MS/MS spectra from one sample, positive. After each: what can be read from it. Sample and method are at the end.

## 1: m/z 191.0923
69.0339 (I=140) = C4H5O+
71.0496 (I=348) = C4H7O+
75.0445 (I=601) = C3H7O2+
81.0336 (I=256) = C5H5O+
85.0286 (I=733) = C4H5O2+
95.0492 (I=999) = C6H7O+
99.0443 (I=974) = C5H7O2+
109.0286 (I=144) = C6H5O2+
145.1013 (I=237)
155.0707 (I=314) = C8H11O3+
The ion is C8H15O5+. It comes off at 6.3 min.
Possible structures (probability): 2,3-dimethoxy-6,8-dioxabicyclo[3.2.1]octan-4-ol, COC1C2COC(O2)C(O)C1OC as [M+H]+ (10%); COCC1OC(O)C(OC)C(O)C1O as [M+H-H2O]+ (9%); other (81%)

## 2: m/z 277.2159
67.0546 (I=524) = C5H7+
71.0857 (I=212) = C5H11+
81.0701 (I=999) = C6H9+
93.0699 (I=144) = C7H9+
95.0856 (I=714) = C7H11+
99.0803 (I=205) = C6H11O+
109.1013 (I=336) = C8H13+
121.1013 (I=143) = C9H13+
123.1166 (I=154) = C9H15+
137.1324 (I=143) = C10H17+
The ion is C18H29O2+. Likely class: Fatty Acyls. It comes off at 5.4 min.

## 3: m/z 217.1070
59.0496 (I=999) = C3H7O+
81.0337 (I=316) = C5H5O+
97.0285 (I=87) = C5H5O2+
99.0441 (I=138) = C5H7O2+
109.0284 (I=136) = C6H5O2+
113.0597 (I=305) = C6H9O2+
141.0547 (I=478) = C7H9O3+
159.0651 (I=129) = C7H11O4+
185.0807 (I=102) = C9H13O4+
217.1067 (I=161) = C10H17O5+ precursor
The ion is C10H17O5+. It comes off at 5.3 min.

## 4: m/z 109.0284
53.0391 (I=159) = C4H5+
55.0184 (I=104) = C3H3O+
67.0545 (I=26)
77.9990 (I=62)
81.0337 (I=999) = C5H5O+
82.0371 (I=31)
86.0065 (I=74)
87.0041 (I=642)
96.0094 (I=54)
109.0285 (I=657) = C6H5O2+ precursor
The ion is C6H5O2+. It comes off at 5.9 min.
Possible structures (probability): 1,4-benzoquinone, O=C1C=CC(=O)C=C1 as [M+H]+ (27%); 5-Hydroxymethyl-2-furancarboxaldehyde, O=Cc1ccc(CO)o1 as [M+H-H2O]+ (10%); 1,2-Benzoquinone, O=C1C=CC=CC1=O as [M+H]+ (6%); other (57%)

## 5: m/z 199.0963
59.0496 (I=901) = C3H7O+
81.0336 (I=188) = C5H5O+
95.0491 (I=128) = C6H7O+
109.0284 (I=313) = C6H5O2+
113.0597 (I=92) = C6H9O2+
125.0598 (I=71) = C7H9O2+
139.0389 (I=58) = C7H7O3+
140.0468 (I=128) = C7H8O3+•
141.0546 (I=836) = C7H9O3+
199.0964 (I=999) = C10H15O4+ precursor
The ion is C10H15O4+. It comes off at 5.8 min.

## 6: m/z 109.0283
53.0391 (I=120) = C4H5+
55.0184 (I=121) = C3H3O+
81.0337 (I=999) = C5H5O+
82.0370 (I=27)
87.0041 (I=130)
109.0285 (I=713) = C6H5O2+ precursor
The ion is C6H5O2+. May be an in-source fragment. It comes off at 5.4 min.

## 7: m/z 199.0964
59.0497 (I=867) = C3H7O+
74.0968 (I=89)
81.0337 (I=246) = C5H5O+
95.0493 (I=158) = C6H7O+
109.0285 (I=336) = C6H5O2+
113.0598 (I=105) = C6H9O2+
139.0391 (I=91) = C7H7O3+
140.0471 (I=133) = C7H8O3+•
141.0547 (I=822) = C7H9O3+
199.0966 (I=999) = C10H15O4+ precursor
The ion is C10H15O4+. It comes off at 6.3 min.

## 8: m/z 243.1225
59.0496 (I=999) = C3H7O+
81.0336 (I=90) = C5H5O+
103.0754 (I=347) = C5H11O2+
109.0285 (I=303) = C6H5O2+
125.0594 (I=85) = C7H9O2+
127.0390 (I=100) = C6H7O3+
139.0388 (I=76) = C7H7O3+
141.0546 (I=271) = C7H9O3+
185.0809 (I=300) = C9H13O4+
243.1225 (I=941) = C12H19O5+ precursor
The ion is C12H19O5+. It comes off at 5.8 min.

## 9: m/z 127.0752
65.0389 (I=22) = C5H5+
67.0546 (I=80) = C5H7+
71.0494 (I=31) = C4H7O+
81.0336 (I=160) = C5H5O+
84.9598 (I=27)
95.0491 (I=496) = C6H7O+
97.0648 (I=130) = C6H9O+
109.0285 (I=25)
112.0518 (I=40)
127.0753 (I=999) = C7H11O2+ precursor
The ion is C7H11O2+. May be an in-source fragment. It comes off at 5.4 min.

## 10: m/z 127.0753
53.0392 (I=53) = C4H5+
57.9353 (I=34)
67.0546 (I=89) = C5H7+
71.0495 (I=42) = C4H7O+
81.0337 (I=164) = C5H5O+
84.9599 (I=81)
95.0492 (I=484) = C6H7O+
97.0649 (I=149) = C6H9O+
116.9720 (I=40)
127.0755 (I=999) = C7H11O2+ precursor
Ion C7H11O2+, likely [M+H]+ of C7H10O2; structure open. It comes off at 6.4 min.

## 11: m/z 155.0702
67.0546 (I=66) = C5H7+
71.0494 (I=72)
72.9374 (I=71)
95.0491 (I=999) = C6H7O+
97.0648 (I=102)
113.9637 (I=119)
123.0441 (I=45) = C7H7O2+
125.0598 (I=64)
127.0753 (I=215) = C7H11O2+
155.0703 (I=401) = C8H11O3+ precursor
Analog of 3,4-Dimethoxy-5-hydroxybenzaldehyde (COc1cc(C=O)cc(O)c1OC); mass difference -27.9949, -CO. Formula C8H10O3, [M+H]+. Treat the relationship as a lead only. It comes off at 5.4 min.

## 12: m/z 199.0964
59.0496 (I=737) = C3H7O+
74.0967 (I=268)
81.0338 (I=268) = C5H5O+
91.0543 (I=194) = C7H7+
95.0494 (I=140) = C6H7O+
109.0285 (I=335) = C6H5O2+
113.0596 (I=117) = C6H9O2+
140.0469 (I=117) = C7H8O3+•
141.0547 (I=827) = C7H9O3+
199.0966 (I=999) = C10H15O4+ precursor
The ion is C10H15O4+. It comes off at 6.8 min.

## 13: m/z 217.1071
59.0496 (I=999) = C3H7O+
81.0337 (I=272) = C5H5O+
97.0283 (I=115) = C5H5O2+
99.0439 (I=121) = C5H7O2+
109.0283 (I=132) = C6H5O2+
111.0438 (I=89) = C6H7O2+
113.0597 (I=230) = C6H9O2+
141.0546 (I=402) = C7H9O3+
159.0658 (I=133) = C7H11O4+
217.1060 (I=256) = C10H17O5+ precursor
The ion is C10H17O5+. It comes off at 5.8 min.

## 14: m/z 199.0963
59.0496 (I=931) = C3H7O+
81.0336 (I=161) = C5H5O+
95.0492 (I=112) = C6H7O+
97.0649 (I=52) = C6H9O+
109.0284 (I=309) = C6H5O2+
113.0597 (I=80) = C6H9O2+
125.0597 (I=67) = C7H9O2+
140.0469 (I=125) = C7H8O3+•
141.0546 (I=920) = C7H9O3+
199.0965 (I=999) = C10H15O4+ precursor
The ion is C10H15O4+. It comes off at 5.3 min.

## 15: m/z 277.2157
67.0547 (I=113) = C5H7+
71.0861 (I=94) = C5H11+
79.0545 (I=110) = C6H7+
81.0702 (I=223) = C6H9+
93.0699 (I=681) = C7H9+
95.0855 (I=222) = C7H11+
107.0858 (I=506) = C8H11+
121.1014 (I=455) = C9H13+
135.1168 (I=727) = C10H15+
277.2162 (I=999) = C18H29O2+ precursor
The ion is C18H29O2+. Likely class: Fatty Acyls. It comes off at 6.5 min.

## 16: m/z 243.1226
59.0496 (I=999) = C3H7O+
81.0337 (I=61) = C5H5O+
97.0648 (I=56) = C6H9O+
103.0754 (I=328) = C5H11O2+
109.0284 (I=253) = C6H5O2+
125.0597 (I=63) = C7H9O2+
127.0391 (I=96) = C6H7O3+
141.0549 (I=208) = C7H9O3+
185.0813 (I=272) = C9H13O4+
243.1217 (I=768) = C12H19O5+ precursor
The ion is C12H19O5+. It comes off at 6.3 min.

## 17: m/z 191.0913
71.0496 (I=215) = C4H7O+
75.0444 (I=548) = C3H7O2+
81.0337 (I=261) = C5H5O+
85.0286 (I=715) = C4H5O2+
95.0493 (I=999) = C6H7O+
99.0442 (I=906) = C5H7O2+
109.0284 (I=335) = C6H5O2+
125.0595 (I=296) = C7H9O2+
127.0756 (I=212) = C7H11O2+
155.0703 (I=308) = C8H11O3+
The ion is C8H15O5+. It comes off at 5.6 min.
Possible structures (probability): 2,3-dimethoxy-6,8-dioxabicyclo[3.2.1]octan-4-ol, COC1C2COC(O2)C(O)C1OC as [M+H]+ (10%); COCC1OC(O)C(OC)C(O)C1O as [M+H-H2O]+ (9%); other (81%)

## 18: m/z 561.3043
70.0655 (I=999) = C4H8N+
126.0550 (I=228) = C6H8NO2+
127.0864 (I=395) = C6H11N2O+
155.0817 (I=528) = C7H11N2O2+
195.1132 (I=93) = C10H15N2O2+
213.1232 (I=471) = C10H17N2O3+
252.1343 (I=260) = C12H18N3O3+
310.1754 (I=270) = C15H24N3O4+
349.1879 (I=178) = C17H25N4O4+
407.2309 (I=327)
Ion C27H41N6O7+, likely [M+H]+ of C27H40N6O7; structure open. It comes off at 2.6 min.
Possible structures for C27H40N6O7 [M+H]+ (probability): NCC(=O)N1CCCC1C(=O)N1CCCC1C(=O)N1CCCC1C(=O)N1CCCC1C(=O)N1CCCC1C(=O)O (30%); O=C(NCC(=O)N1CCCC1C(=O)N1CCCC1C(=O)N1CCCC1C(=O)N1CCCC1C(=O)O)C1CCCN1 (in silico) (3%); other (67%)

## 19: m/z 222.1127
70.0655 (I=999) = C4H8N+
84.9598 (I=127)
91.9114 (I=50)
120.0808 (I=926) = C8H10N+
122.0965 (I=56) = C8H12N+
127.0868 (I=128)
155.0818 (I=309)
166.0862 (I=444) = C9H12NO2+
177.1023 (I=180)
222.1121 (I=52) = C12H16NO3+ precursor
Ion C12H16NO3+, likely [M+H]+ of C12H15NO3; structure open. It comes off at 0.9 min.
Possible structures for C12H15NO3 [M+H]+ (probability): 3-phenyl-2-(propanoylamino)propanoic acid, CCC(=O)NC(Cc1ccccc1)C(=O)O (36%); other (64%)

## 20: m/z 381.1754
75.0443 (I=90) = C3H7O2+
85.0285 (I=201) = C4H5O2+
95.0492 (I=312) = C6H7O+
99.0441 (I=417) = C5H7O2+
125.0597 (I=188) = C7H9O2+
127.0392 (I=90) = C6H7O3+
127.0755 (I=94) = C7H11O2+
141.0550 (I=157) = C7H9O3+
155.0704 (I=999) = C8H11O3+
173.0809 (I=87) = C8H13O4+
The ion is C16H29O10+. It comes off at 5.8 min.
Possible structures for C16H30O11 [M+H-H2O]+ (probability): COCC1OC(OC2C(COC)OC(O)C(OC)C2O)C(OC)C(O)C1O (30%); COCC1OC(OC2C(COC)OC(O)C(O)C2OC)C(O)C(OC)C1O (12%); other (58%)

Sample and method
Sample origin: Homo sapiens
MS platform: Q Exactive
Preparation in this study: Saliva dried, resuspended in 80% methanol-20% water, diluted 5x, injected in 50% MeOH; C18 reverse-phase UHPLC, Thermo Q Exactive, positive ESI, data-dependent MS/MS.
Material: saliva
Extract: 80% methanol
Time: waking
Dataset: SEED - Saliva Dataset
